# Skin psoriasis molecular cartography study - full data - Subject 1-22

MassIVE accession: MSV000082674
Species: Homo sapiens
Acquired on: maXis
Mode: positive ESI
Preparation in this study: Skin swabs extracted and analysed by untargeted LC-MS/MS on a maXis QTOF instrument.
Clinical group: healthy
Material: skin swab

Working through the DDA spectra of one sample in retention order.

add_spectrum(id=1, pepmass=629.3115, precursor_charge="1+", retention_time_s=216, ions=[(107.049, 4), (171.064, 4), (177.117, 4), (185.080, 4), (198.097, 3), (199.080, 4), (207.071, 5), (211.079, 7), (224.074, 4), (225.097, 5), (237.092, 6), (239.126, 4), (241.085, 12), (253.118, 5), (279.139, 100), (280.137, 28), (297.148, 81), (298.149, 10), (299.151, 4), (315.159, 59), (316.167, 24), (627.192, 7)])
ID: The ion is C38H45O8+.
Annotated peaks: 316.167 C19H24O4+•; 315.159 C19H23O4+; 297.148 C19H21O3+; 279.139 C19H19O2+; 241.085 C15H13O3+; 237.092 C16H13O2+; 225.097 C8H17O7+

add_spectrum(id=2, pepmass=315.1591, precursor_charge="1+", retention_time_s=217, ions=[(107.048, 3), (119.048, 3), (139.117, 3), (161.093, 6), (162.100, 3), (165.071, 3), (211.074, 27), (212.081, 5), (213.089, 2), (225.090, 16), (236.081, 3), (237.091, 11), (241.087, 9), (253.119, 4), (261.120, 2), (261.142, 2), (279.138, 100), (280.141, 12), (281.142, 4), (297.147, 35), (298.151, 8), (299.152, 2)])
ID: The ion is C19H23O4+.
Annotated peaks: 297.147 C19H21O3+ (loss of H2O); 279.138 C19H19O2+ (loss of 2 H2O); 241.087 C15H13O3+ (loss of C4H10O); 237.091 C16H13O2+ (loss of C3H10O2); 225.090 C15H13O2+ (loss of C4H10O2); 211.074 C14H11O2+

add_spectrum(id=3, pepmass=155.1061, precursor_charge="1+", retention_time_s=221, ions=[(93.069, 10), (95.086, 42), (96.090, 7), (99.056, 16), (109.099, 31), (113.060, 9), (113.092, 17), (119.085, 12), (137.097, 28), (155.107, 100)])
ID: Ion C9H15O2+, likely [M+H]+ of C9H14O2; structure open. Class: Lactones.
Annotated peaks: 155.107 C9H15O2+ (precursor); 137.097 C9H13O+ (loss of H2O); 119.085 C9H11+ (loss of 2 H2O); 113.060 C6H9O2+ (loss of C3H6); 95.086 C7H11+ (loss of C2H4O2); 93.069 C7H9+ (loss of C2H6O2)
Ranked candidates for C9H14O2 [M+H]+: Octahydrocoumarin, trans-(-)-, O=C1CCC2CCCCC2O1: 0.33; 5-pent-1-enyloxolan-2-one, CCCC=CC1CCC(=O)O1: 0.18; 5-(3-methylbut-1-enyl)oxolan-2-one, CC(C)C=CC1CCC(=O)O1: 0.05; 5-(2,2-dimethylcyclopropyl)oxolan-2-one, CC1(C)CC1C1CCC(=O)O1: 0.03; something else: 0.41

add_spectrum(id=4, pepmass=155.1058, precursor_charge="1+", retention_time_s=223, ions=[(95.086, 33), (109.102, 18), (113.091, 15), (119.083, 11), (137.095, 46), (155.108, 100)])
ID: Ion C9H15O2+, likely [M+H]+ of C9H14O2; structure open.
Annotated peaks: 155.108 C9H15O2+ (precursor); 137.095 C9H13O+ (loss of H2O); 109.102 C8H13+ (loss of CH2O2); 95.086 C7H11+ (loss of C2H4O2)
Ranked candidates for C9H14O2 [M+H]+: Octahydrocoumarin, trans-(-)-, O=C1CCC2CCCCC2O1: 0.28; something else: 0.72

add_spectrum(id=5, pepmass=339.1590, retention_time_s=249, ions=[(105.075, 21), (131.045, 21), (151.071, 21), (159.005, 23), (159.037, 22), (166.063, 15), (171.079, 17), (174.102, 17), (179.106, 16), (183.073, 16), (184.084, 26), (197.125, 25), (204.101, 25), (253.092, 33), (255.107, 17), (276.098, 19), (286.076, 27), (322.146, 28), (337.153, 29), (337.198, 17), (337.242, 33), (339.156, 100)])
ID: Unassigned.

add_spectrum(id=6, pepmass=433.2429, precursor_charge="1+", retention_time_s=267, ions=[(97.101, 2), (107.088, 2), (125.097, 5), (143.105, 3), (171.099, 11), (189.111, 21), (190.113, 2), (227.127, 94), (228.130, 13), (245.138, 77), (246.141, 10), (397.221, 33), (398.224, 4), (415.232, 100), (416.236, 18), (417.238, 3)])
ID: Tentative composition C21H37O9+.
Annotated peaks: 415.232 C21H35O8+ (loss of H2O); 397.221 C21H33O7+ (loss of 2 H2O); 245.138 C12H21O5+; 227.127 C12H19O4+; 189.111 C9H17O4+

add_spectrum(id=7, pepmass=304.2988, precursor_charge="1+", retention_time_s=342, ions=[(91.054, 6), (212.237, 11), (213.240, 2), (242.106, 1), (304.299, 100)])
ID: Benzododecinium, CCCCCCCCCCCC[N+](C)(C)Cc1ccccc1 or a close isomer (C21H38N, [M]+). Class: Benzene and substituted derivatives.
Annotated peaks: 304.299 C21H38N+ (precursor); 212.237 C14H30N+ (loss of C7H8); 91.054 C7H7+
Ranked candidates for C21H38N [M]+: Benzododecinium, CCCCCCCCCCCC[N+](C)(C)Cc1ccccc1: 0.97; something else: 0.03

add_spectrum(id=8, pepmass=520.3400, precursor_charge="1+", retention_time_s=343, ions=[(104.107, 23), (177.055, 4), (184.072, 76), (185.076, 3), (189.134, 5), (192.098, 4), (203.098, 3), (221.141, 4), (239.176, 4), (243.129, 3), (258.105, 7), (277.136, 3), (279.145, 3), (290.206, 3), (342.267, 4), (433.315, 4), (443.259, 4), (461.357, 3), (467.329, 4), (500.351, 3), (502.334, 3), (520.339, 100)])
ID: Level 3: LPC 18:2 | C26H50NO7P | [M+H]+. Double-bond position and branching are not determined.
Annotated peaks: 520.339 C26H51NO7P+ (precursor); 239.176 C11H28O3P+; 184.072 C9H12O4+•; 177.055 C10H9O3+; 104.107 C5H14NO+

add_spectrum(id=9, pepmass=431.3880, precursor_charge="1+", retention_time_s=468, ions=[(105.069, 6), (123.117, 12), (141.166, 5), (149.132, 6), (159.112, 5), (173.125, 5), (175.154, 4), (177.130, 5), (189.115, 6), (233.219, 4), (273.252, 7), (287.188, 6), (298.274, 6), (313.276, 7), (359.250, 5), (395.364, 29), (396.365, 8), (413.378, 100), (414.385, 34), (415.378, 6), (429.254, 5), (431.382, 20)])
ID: The ion is C29H51O2+.
Annotated peaks: 414.385 C29H50O+•; 413.378 C29H49O+ (loss of H2O); 395.364 C29H47+ (loss of 2 H2O); 149.132 C11H17+; 123.117 C9H15+; 105.069 C8H9+

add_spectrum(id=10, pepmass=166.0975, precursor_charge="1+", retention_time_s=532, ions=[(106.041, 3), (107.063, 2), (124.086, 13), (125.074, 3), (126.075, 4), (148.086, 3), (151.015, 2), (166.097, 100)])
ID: Ion C8H12N3O+, likely [M+H]+ of C8H11N3O; structure open. Class: Organonitrogen compounds.
Annotated peaks: 166.097 C8H12N3O+ (precursor); 148.086 C8H10N3+ (loss of H2O); 124.086 C6H10N3+ (loss of C2H2O); 106.041 C5H4N3+ (loss of C3H8O)
Ranked candidates for C8H11N3O [M+H]+: N-(4,6-dimethylpyrimidin-2-yl)acetamide, CC(=O)Nc1nc(C)cc(C)n1: 0.05; N-(2,5-dimethylpyrimidin-4-yl)acetamide, CC(=O)Nc1nc(C)ncc1C (in silico): 0.05; something else: 0.90
